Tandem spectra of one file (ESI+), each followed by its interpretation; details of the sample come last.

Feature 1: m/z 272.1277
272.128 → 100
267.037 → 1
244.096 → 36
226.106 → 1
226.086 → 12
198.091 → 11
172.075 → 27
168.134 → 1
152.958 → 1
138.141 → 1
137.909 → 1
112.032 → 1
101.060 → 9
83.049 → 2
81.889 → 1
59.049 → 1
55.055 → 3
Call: The ion is C16H18NO3+. Retention time: 9.8 min.
Fragment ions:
  55.055: C4H7+
  83.049: C5H7O+
  101.060: C5H9O2+
  172.075: C11H10NO+
  198.091: C13H12NO+ (C3H6O2 lost)
  226.086: C14H12NO2+ (C2H6O lost)
  244.096: C14H14NO3+ (C2H4 lost)
  272.128: precursor

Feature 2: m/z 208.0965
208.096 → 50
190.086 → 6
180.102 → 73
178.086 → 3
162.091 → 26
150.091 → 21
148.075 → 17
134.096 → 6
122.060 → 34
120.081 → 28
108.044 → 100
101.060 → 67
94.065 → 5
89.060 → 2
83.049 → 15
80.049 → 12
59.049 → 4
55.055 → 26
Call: The ion is C11H14NO3+. Retention time: 9.9 min.
Ranked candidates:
  5-[2-formyl-5-(hydroxymethyl)pyrrol-1-yl]pentanoic acid, O=Cc1ccc(CO)n1CCCCC(=O)O as [M+H-H2O]+ (in silico), p=0.06
  CC(C)C1C(=O)OCc2ccc(C=O)n21 as [M+H]+, p=0.06
  CC(CC(=O)O)Cn1c(C=O)ccc1CO as [M+H-H2O]+ (in silico), p=0.03
  none of these, p=0.85
Fragment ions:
  55.055: C4H7+
  59.049: C3H7O+
  80.049: C5H6N+
  83.049: C5H7O+
  94.065: C6H8N+
  101.060: C5H9O2+
  108.044: C6H6NO+
  120.081: C8H10N+ (C3H4O3 lost)
  122.060: C7H8NO+ (C4H6O2 lost)
  134.096: C9H12N+ (C2H2O3 lost)
  148.075: C9H10NO+ (C2H4O2 lost)
  150.091: C9H12NO+ (C2H2O2 lost)
  162.091: C10H12NO+ (CH2O2 lost)
  180.102: C10H14NO2+ (CO lost)
  190.086: C11H12NO2+ (H2O lost)
  208.096: precursor

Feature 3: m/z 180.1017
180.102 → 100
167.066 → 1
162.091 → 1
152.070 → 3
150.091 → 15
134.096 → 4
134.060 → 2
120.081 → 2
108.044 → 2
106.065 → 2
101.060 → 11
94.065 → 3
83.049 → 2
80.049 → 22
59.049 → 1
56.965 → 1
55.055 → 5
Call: The ion is C10H14NO2+. Retention time: 9.9 min.
Fragment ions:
  55.055: C4H7+
  59.049: C3H7O+
  80.049: C5H6N+
  83.049: C5H7O+ (C5H7NO lost)
  94.065: C6H8N+ (C4H6O2 lost)
  101.060: C5H9O2+ (C5H5N lost)
  106.065: C7H8N+ (C3H6O2 lost)
  108.044: C6H6NO+ (C4H8O lost)
  120.081: C8H10N+ (C2H4O2 lost)
  134.060: C8H8NO+ (C2H6O lost)
  134.096: C9H12N+ (CH2O2 lost)
  150.091: C9H12NO+ (CH2O lost)
  152.070: C8H10NO2+ (C2H4 lost)
  162.091: C10H12NO+ (H2O lost)
  180.102: precursor

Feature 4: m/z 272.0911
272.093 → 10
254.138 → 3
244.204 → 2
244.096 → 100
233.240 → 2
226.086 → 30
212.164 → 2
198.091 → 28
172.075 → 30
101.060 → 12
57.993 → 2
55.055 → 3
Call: The ion is C15H14NO4+. Class: Carboxylic acids and derivatives. Retention time: 9.9 min.
Ranked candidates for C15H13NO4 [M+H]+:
  O=Cc1ccc2n1C(Cc1ccc(O)cc1)C(=O)OC2, p=0.11
  none of these, p=0.89
Fragment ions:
  101.060: C5H9O2+
  172.075: C11H10NO+
  198.091: C13H12NO+ (C2H2O3 lost)
  226.086: C14H12NO2+ (CH2O2 lost)
  244.096: C14H14NO3+ (CO lost)
  272.093: precursor

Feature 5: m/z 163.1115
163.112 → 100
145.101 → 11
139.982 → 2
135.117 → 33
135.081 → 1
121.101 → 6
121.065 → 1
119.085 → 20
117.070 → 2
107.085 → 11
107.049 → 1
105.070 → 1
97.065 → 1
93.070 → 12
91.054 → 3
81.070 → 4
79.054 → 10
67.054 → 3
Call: The ion is C11H15O+. Retention time: 9.9 min.
Fragment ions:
  67.054: C5H7+ (C6H8O lost)
  79.054: C6H7+ (C5H8O lost)
  81.070: C6H9+ (C5H6O lost)
  91.054: C7H7+ (C4H8O lost)
  93.070: C7H9+ (C4H6O lost)
  107.085: C8H11+ (C3H4O lost)
  117.070: C9H9+ (C2H6O lost)
  119.085: C9H11+ (C2H4O lost)
  121.101: C9H13+ (C2H2O lost)
  135.117: C10H15+ (CO lost)
  145.101: C11H13+ (H2O lost)
  163.112: precursor

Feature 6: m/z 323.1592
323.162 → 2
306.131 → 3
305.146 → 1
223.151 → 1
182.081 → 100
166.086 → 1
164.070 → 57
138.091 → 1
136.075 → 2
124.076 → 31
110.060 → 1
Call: Best ion formula, uncertain: C16H23N2O5+. Retention time: 9.9 min.
Fragment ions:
  124.076: C7H10NO+
  164.070: C9H10NO2+
  182.081: C9H12NO3+
  323.162: precursor

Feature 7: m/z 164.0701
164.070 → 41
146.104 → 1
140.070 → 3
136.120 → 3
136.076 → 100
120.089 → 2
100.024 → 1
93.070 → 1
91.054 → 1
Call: The ion is C9H10NO2+. Co-elutes with scan 6, which gives this ion as a fragment: possibly formed in the source. Retention time: 9.9 min.
Fragment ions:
  136.076: C8H10NO+ (CO lost)
  164.070: precursor

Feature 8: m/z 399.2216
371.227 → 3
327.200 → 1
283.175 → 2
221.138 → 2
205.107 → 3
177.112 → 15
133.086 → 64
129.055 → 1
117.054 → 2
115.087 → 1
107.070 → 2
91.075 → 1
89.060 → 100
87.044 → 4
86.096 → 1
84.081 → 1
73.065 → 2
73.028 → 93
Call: C17H35O10+; most likely C17H34O10 as [M+H]+. No structure assigned. Retention time: 9.9 min.
Ranked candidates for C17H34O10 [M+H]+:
  O=COCCOCCOCCOCCOCCOCCOCCOCCO (in silico), p=0.17
  O=C(O)CCOCCOCCOCCOCCOCCOCCOCCO, p=0.15
  none of these, p=0.68
Fragment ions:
  73.028: C3H5O2+
  89.060: C4H9O2+
  133.086: C6H13O3+
  177.112: C8H17O4+

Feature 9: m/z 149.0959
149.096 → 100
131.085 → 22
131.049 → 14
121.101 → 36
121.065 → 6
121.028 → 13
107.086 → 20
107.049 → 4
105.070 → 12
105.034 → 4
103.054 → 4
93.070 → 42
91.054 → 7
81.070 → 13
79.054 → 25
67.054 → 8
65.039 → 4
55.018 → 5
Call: The ion is C10H13O+. Retention time: 9.9 min.
Fragment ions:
  55.018: C3H3O+ (C7H10 lost)
  65.039: C5H5+ (C5H8O lost)
  67.054: C5H7+ (C5H6O lost)
  79.054: C6H7+ (C4H6O lost)
  81.070: C6H9+ (C4H4O lost)
  91.054: C7H7+ (C3H6O lost)
  93.070: C7H9+ (C3H4O lost)
  103.054: C8H7+ (C2H6O lost)
  105.034: C7H5O+ (C3H8 lost)
  105.070: C8H9+ (C2H4O lost)
  107.049: C7H7O+ (C3H6 lost)
  107.086: C8H11+ (C2H2O lost)
  121.065: C8H9O+ (C2H4 lost)
  121.101: C9H13+ (CO lost)
  131.085: C10H11+ (H2O lost)
  149.096: precursor

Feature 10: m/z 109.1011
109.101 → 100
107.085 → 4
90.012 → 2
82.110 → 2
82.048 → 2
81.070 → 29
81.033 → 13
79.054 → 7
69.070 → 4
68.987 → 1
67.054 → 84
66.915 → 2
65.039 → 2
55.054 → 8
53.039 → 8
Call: The ion is C8H13+. Retention time: 10.0 min.
Fragment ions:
  53.039: C4H5+ (C4H8 lost)
  55.054: C4H7+ (C4H6 lost)
  67.054: C5H7+ (C3H6 lost)
  69.070: C5H9+ (C3H4 lost)
  79.054: C6H7+ (C2H6 lost)
  81.070: C6H9+ (C2H4 lost)
  109.101: precursor

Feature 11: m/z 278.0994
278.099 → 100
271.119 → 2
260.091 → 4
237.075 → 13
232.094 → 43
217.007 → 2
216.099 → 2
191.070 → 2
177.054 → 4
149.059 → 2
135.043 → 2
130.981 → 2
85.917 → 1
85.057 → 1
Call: C12H17NNaO5+; most likely C12H17NO5 as [M+Na]+. No structure assigned. Retention time: 10.0 min.
Fragment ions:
  149.059: C9H9O2+
  177.054: C10H9O3+
  191.070: C11H11O3+ (CH6NNaO2 lost)
  216.099: C11H15NNaO2+ (CH2O3 lost)
  232.094: C11H15NNaO3+ (CH2O2 lost)
  237.075: C12H13O5+ (H4NNa lost)
  278.099: precursor

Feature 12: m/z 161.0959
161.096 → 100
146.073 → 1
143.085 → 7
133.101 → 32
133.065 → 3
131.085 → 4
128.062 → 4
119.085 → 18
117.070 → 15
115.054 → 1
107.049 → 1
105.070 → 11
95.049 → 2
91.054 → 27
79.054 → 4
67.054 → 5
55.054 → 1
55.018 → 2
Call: The ion is C11H13O+. Retention time: 10.0 min.
Fragment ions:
  55.018: C3H3O+
  67.054: C5H7+ (C6H6O lost)
  79.054: C6H7+ (C5H6O lost)
  91.054: C7H7+ (C4H6O lost)
  95.049: C6H7O+ (C5H6 lost)
  105.070: C8H9+ (C3H4O lost)
  117.070: C9H9+ (C2H4O lost)
  119.085: C9H11+ (C2H2O lost)
  128.062: C10H8+•
  131.085: C10H11+ (CH2O lost)
  133.065: C9H9O+ (C2H4 lost)
  133.101: C10H13+ (CO lost)
  143.085: C11H11+ (H2O lost)
  161.096: precursor

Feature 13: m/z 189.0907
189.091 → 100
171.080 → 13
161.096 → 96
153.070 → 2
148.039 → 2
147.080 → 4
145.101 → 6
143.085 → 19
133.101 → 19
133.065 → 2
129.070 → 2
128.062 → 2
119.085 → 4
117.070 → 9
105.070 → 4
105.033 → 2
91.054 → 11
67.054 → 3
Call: The ion is C12H13O2+. Retention time: 10.0 min.
Ranked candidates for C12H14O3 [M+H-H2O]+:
  7-(5-oxocyclopenten-1-yl)hept-5-ynoic acid, O=C(O)CCCC#CCC1=CCCC1=O, p=0.07
  9-butylidene-8,10-dioxatricyclo[4.3.1.01,6]dec-4-en-7-one, CCCC=C1OC(=O)C23C=CCCC12O3, p=0.03
  none of these, p=0.90
Fragment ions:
  91.054: C7H7+ (C5H6O2 lost)
  105.070: C8H9+ (C4H4O2 lost)
  117.070: C9H9+ (C3H4O2 lost)
  133.101: C10H13+ (C2O2 lost)
  143.085: C11H11+ (CH2O2 lost)
  145.101: C11H13+ (CO2 lost)
  147.080: C10H11O+ (C2H2O lost)
  161.096: C11H13O+ (CO lost)
  171.080: C12H11O+ (H2O lost)
  189.091: precursor

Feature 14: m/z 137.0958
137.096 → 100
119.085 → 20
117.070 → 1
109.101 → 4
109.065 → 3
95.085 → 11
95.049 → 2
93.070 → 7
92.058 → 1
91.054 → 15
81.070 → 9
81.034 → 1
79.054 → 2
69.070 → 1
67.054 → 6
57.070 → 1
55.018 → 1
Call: The ion is C9H13O+. Retention time: 10.0 min.
Fragment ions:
  55.018: C3H3O+ (C6H10 lost)
  67.054: C5H7+ (C4H6O lost)
  69.070: C5H9+ (C4H4O lost)
  79.054: C6H7+ (C3H6O lost)
  81.070: C6H9+ (C3H4O lost)
  91.054: C7H7+ (C2H6O lost)
  93.070: C7H9+ (C2H4O lost)
  95.049: C6H7O+ (C3H6 lost)
  95.085: C7H11+ (C2H2O lost)
  109.065: C7H9O+ (C2H4 lost)
  109.101: C8H13+ (CO lost)
  119.085: C9H11+ (H2O lost)
  137.096: precursor

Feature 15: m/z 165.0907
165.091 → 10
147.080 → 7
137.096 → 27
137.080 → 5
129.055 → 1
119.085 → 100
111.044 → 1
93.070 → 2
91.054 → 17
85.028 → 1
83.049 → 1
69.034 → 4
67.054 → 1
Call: The ion is C10H13O2+. Retention time: 10.0 min.
Fragment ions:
  69.034: C4H5O+ (C6H8O lost)
  91.054: C7H7+ (C3H6O2 lost)
  119.085: C9H11+ (CH2O2 lost)
  137.096: C9H13O+ (CO lost)
  147.080: C10H11O+ (H2O lost)
  165.091: precursor

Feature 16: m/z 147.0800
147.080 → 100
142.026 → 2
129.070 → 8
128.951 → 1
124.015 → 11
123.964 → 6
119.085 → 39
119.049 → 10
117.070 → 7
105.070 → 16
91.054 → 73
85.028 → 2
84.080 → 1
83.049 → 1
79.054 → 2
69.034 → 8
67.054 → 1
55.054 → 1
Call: The ion is C10H11O+. Class: Benzene and substituted derivatives. Retention time: 10.0 min.
Ranked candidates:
  2-Methyl-3-phenyl-2-propenal, CC(C=O)=Cc1ccccc1 as [M+H]+, p=0.30
  5-(cyclopenten-1-yl)-4-hydroxycyclopent-2-en-1-one, O=C1C=CC(O)C1C1=CCCC1 as [M+H-H2O]+, p=0.08
  2-phenylbut-3-enal, C=CC(C=O)c1ccccc1 as [M+H]+, p=0.05
  none of these, p=0.57
Fragment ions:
  69.034: C4H5O+ (C6H6 lost)
  91.054: C7H7+ (C3H4O lost)
  105.070: C8H9+ (C2H2O lost)
  117.070: C9H9+ (CH2O lost)
  119.049: C8H7O+ (C2H4 lost)
  119.085: C9H11+ (CO lost)
  129.070: C10H9+ (H2O lost)
  147.080: precursor

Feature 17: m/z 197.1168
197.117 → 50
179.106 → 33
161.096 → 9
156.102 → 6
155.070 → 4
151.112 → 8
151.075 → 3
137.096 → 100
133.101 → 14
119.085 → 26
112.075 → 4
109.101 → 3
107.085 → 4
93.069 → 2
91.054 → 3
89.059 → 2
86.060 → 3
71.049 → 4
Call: The ion is C11H17O3+. Retention time: 10.1 min.
Fragment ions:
  107.085: C8H11+ (C3H6O3 lost)
  119.085: C9H11+ (C2H6O3 lost)
  133.101: C10H13+ (CH2O2 + H2O lost)
  137.096: C9H13O+ (C2H4O2 lost)
  151.112: C10H15O+ (CH2O2 lost)
  161.096: C11H13O+ (2 H2O lost)
  179.106: C11H15O2+ (H2O lost)
  197.117: precursor

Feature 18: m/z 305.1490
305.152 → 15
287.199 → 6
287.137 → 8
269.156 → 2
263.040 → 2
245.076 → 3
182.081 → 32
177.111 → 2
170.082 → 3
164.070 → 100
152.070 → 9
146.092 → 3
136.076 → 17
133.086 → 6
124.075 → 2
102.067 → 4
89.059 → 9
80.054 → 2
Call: The ion is C16H21N2O4+. Class: Pyridines and derivatives. Retention time: 10.1 min.
Fragment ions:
  136.076: C8H10NO+
  152.070: C8H10NO2+
  164.070: C9H10NO2+
  182.081: C9H12NO3+
  305.152: precursor

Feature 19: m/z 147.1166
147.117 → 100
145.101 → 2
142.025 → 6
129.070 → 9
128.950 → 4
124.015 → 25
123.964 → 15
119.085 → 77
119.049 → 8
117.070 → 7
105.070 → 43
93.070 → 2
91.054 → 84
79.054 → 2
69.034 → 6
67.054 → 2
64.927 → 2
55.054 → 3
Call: The ion is C11H15+. Retention time: 10.1 min.
Fragment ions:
  91.054: C7H7+ (C4H8 lost)
  105.070: C8H9+ (C3H6 lost)
  117.070: C9H9+ (C2H6 lost)
  119.085: C9H11+ (C2H4 lost)
  147.117: precursor

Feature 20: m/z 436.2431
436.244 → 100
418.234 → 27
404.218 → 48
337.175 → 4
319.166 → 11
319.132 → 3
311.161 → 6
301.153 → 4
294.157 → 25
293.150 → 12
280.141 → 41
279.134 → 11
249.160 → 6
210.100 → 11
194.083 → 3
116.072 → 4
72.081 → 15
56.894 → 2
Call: The ion is C22H34N3O6+. Retention time: 10.1 min.
Fragment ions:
  72.081: C4H10N+
  210.100: C10H14N2O3+•
  249.160: C14H21N2O2+
  279.134: C14H19N2O4+
  280.141: C14H20N2O4+•
  293.150: C15H21N2O4+
  294.157: C15H22N2O4+•
  301.153: C17H21N2O3+
  319.166: C17H23N2O4+
  337.175: C17H25N2O5+ (C5H9NO lost)
  404.218: C21H30N3O5+ (CH4O lost)
  418.234: C22H32N3O5+ (H2O lost)
  436.244: precursor

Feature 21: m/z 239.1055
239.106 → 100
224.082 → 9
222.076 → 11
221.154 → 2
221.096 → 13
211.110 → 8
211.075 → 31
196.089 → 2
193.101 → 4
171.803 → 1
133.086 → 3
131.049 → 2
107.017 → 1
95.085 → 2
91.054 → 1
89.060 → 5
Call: The ion is C16H15O2+. Retention time: 10.1 min.
Fragment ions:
  91.054: C7H7+
  131.049: C9H7O+
  193.101: C15H13+ (CH2O2 lost)
  211.075: C14H11O2+ (C2H4 lost)
  221.096: C16H13O+ (H2O lost)
  224.082: C15H12O2+•
  239.106: precursor

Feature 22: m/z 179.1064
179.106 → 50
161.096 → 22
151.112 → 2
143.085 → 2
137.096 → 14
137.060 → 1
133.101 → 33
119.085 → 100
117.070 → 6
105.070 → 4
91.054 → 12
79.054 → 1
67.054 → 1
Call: The ion is C11H15O2+. Retention time: 10.1 min.
Fragment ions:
  91.054: C7H7+ (C4H8O2 lost)
  105.070: C8H9+ (C3H6O2 lost)
  117.070: C9H9+ (C2H6O2 lost)
  119.085: C9H11+ (C2H4O2 lost)
  133.101: C10H13+ (CH2O2 lost)
  137.096: C9H13O+ (C2H2O lost)
  161.096: C11H13O+ (H2O lost)
  179.106: precursor

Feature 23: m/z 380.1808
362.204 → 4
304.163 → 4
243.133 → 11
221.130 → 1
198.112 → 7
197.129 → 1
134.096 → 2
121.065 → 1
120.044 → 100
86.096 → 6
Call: C18H26N3O6+; most likely C18H25N3O6 as [M+H]+. No structure assigned. Class: Carboxylic acids and derivatives. Retention time: 10.2 min.
Ranked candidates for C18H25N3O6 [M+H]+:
  CC(C)CC(NC(=O)CCC(NC(=O)c1ccc(N)cc1)C(=O)O)C(=O)O (in silico), p=0.11
  CCC(C)C(NC(=O)CCC(NC(=O)c1ccc(N)cc1)C(=O)O)C(=O)O (in silico), p=0.06
  none of these, p=0.83
Fragment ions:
  86.096: C5H12N+
  120.044: C7H6NO+
  198.112: C10H16NO3+
  243.133: C11H19N2O4+

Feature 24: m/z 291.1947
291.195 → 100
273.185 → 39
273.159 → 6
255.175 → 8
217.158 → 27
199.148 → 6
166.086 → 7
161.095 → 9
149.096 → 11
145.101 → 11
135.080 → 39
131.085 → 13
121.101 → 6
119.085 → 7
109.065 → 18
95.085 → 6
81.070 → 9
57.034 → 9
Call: The ion is C18H27O3+. Retention time: 10.2 min.
Fragment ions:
  57.034: C3H5O+
  81.070: C6H9+
  95.085: C7H11+
  109.065: C7H9O+
  119.085: C9H11+
  121.101: C9H13+
  131.085: C10H11+
  135.080: C9H11O+
  145.101: C11H13+
  149.096: C10H13O+
  161.095: C11H13O+
  199.148: C15H19+ (C3H8O3 lost)
  217.158: C15H21O+ (C3H6O2 lost)
  273.185: C18H25O2+ (H2O lost)
  291.195: precursor

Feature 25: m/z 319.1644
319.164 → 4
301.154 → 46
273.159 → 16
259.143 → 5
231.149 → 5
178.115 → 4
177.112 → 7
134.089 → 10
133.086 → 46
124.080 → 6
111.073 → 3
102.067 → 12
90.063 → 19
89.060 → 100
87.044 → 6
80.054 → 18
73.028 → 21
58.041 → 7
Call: C17H23N2O4+; most likely C17H22N2O4 as [M+H]+. No structure assigned. Retention time: 10.2 min.
Fragment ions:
  73.028: C3H5O2+
  87.044: C4H7O2+
  231.149: C14H19N2O+ (C3H4O3 lost)
  259.143: C15H19N2O2+ (C2H4O2 lost)
  273.159: C16H21N2O2+ (CH2O2 lost)
  301.154: C17H21N2O3+ (H2O lost)
  319.164: precursor

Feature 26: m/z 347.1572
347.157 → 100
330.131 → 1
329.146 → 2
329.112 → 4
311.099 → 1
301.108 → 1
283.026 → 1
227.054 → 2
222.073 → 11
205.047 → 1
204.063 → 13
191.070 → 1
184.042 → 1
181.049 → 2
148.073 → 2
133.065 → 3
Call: C16H24N2NaO5+; most likely C16H24N2O5 as [M+Na]+. No structure assigned. Retention time: 10.2 min.
Fragment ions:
  133.065: C9H9O+
  148.073: C7H11NNaO+
  181.049: C9H9O4+
  191.070: C11H11O3+
  204.063: C9H11NNaO3+
  205.047: C9H10NaO4+
  222.073: C9H13NNaO4+
  329.146: C16H22N2NaO4+ (H2O lost)
  330.131: C16H21NNaO5+ (NH3 lost)
  347.157: precursor

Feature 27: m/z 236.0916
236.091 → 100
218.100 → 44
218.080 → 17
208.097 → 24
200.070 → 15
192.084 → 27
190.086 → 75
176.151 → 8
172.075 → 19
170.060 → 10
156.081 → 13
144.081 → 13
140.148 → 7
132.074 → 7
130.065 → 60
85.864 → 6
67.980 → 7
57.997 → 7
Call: The ion is C12H14NO4+. Retention time: 10.2 min.
Fragment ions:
  130.065: C9H8N+
  144.081: C10H10N+ (C2H4O4 lost)
  156.081: C11H10N+ (CH4O4 lost)
  170.060: C11H8NO+ (CH6O3 lost)
  172.075: C11H10NO+ (CH2O2 + H2O lost)
  190.086: C11H12NO2+ (CH2O2 lost)
  200.070: C12H10NO2+ (2 H2O lost)
  208.097: C11H14NO3+ (CO lost)
  218.080: C12H12NO3+ (H2O lost)
  236.091: precursor

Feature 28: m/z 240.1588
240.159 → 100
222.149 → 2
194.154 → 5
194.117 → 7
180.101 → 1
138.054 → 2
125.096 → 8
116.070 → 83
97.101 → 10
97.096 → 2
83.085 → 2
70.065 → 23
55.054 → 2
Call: Level 3: related to the [M+H-H2O]+ ion of 3-hydroxylauroyl proline, CCCCCCCCCC(O)CC(=O)N1CCCC1C(=O)O, with -C4H8 (-56.0626 Da). 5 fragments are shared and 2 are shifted. That gives C13H22NO3+. Treat the relationship as a lead only. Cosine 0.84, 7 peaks. Retention time: 10.2 min.
Fragment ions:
  55.054: C4H7+
  70.065: C4H8N+
  83.085: C6H11+
  97.101: C7H13+
  116.070: C5H10NO2+
  125.096: C8H13O+
  194.154: C12H20NO+ (CH2O2 lost)
  240.159: precursor

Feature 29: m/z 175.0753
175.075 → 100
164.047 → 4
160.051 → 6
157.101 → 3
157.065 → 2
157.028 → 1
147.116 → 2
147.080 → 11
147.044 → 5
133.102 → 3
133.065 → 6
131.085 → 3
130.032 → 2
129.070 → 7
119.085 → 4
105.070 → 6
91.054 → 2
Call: The ion is C11H11O2+. Retention time: 10.2 min.
Fragment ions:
  91.054: C7H7+ (C4H4O2 lost)
  105.070: C8H9+ (C3H2O2 lost)
  119.085: C9H11+ (C2O2 lost)
  129.070: C10H9+ (CH2O2 lost)
  131.085: C10H11+ (CO2 lost)
  133.065: C9H9O+ (C2H2O lost)
  147.044: C9H7O2+ (C2H4 lost)
  147.080: C10H11O+ (CO lost)
  157.065: C11H9O+ (H2O lost)
  160.051: C10H8O2+•
  175.075: precursor

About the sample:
Organism: Homo sapiens
Sample metadata: method: LC-MS/MS positive, data-dependent MS2 setting IE2; extract: lyophilized; treatment: vegan diet; material: stool
Study: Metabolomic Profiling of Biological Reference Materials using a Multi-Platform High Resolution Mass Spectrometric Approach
